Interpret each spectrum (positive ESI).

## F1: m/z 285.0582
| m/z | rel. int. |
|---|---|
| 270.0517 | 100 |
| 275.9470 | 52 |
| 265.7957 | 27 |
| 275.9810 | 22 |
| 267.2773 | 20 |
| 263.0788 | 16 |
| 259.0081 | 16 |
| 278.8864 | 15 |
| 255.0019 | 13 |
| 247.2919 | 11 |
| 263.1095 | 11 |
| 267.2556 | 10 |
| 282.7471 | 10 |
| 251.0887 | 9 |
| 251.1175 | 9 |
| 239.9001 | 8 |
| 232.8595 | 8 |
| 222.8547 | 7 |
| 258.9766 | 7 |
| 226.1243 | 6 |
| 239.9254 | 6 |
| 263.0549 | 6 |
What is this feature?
Not annotated. RT = 601 s

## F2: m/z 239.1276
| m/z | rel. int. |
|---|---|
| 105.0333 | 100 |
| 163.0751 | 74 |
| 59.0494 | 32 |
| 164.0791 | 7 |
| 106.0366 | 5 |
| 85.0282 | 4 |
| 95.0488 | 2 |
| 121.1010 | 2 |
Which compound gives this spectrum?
C13H19O4+; most likely C13H18O4 as [M+H]+. No structure assigned. Likely class: Benzene and substituted derivatives. RT = 602 s.
Fragment ions: 59.0494 = C3H7O+; 85.0282 = C4H5O2+; 105.0333 = C7H5O+; 163.0751 = C10H11O2+ loss of C3H8O2

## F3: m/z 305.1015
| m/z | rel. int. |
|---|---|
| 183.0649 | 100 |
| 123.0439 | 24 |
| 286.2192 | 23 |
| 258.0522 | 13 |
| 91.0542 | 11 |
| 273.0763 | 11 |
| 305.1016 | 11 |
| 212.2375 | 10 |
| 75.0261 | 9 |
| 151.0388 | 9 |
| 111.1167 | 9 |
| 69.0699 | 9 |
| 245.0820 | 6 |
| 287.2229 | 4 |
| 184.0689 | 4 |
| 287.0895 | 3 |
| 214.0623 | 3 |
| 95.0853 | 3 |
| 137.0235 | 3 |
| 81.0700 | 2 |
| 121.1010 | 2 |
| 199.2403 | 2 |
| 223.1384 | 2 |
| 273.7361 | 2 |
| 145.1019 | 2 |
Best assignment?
Ion formula C16H17O6+; adduct and structure open. RT = 603 s.
Fragment ions: 69.0699 = C5H9+; 91.0542 = C7H7+; 123.0439 = C7H7O2+; 151.0388 = C8H7O3+; 183.0649 = C9H11O4+; 258.0522 = C14H10O5+•; 273.0763 = C15H13O5+ loss of CH4O; 305.1016 = C16H17O6+ (precursor)

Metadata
Listed for the study as a whole: Aspergillaceae sp., Meruliaceae sp.
Instrument: Q Exactive Plus
Extract: 50/50 methanol/water
Material: unwetted wood shavings
Dataset: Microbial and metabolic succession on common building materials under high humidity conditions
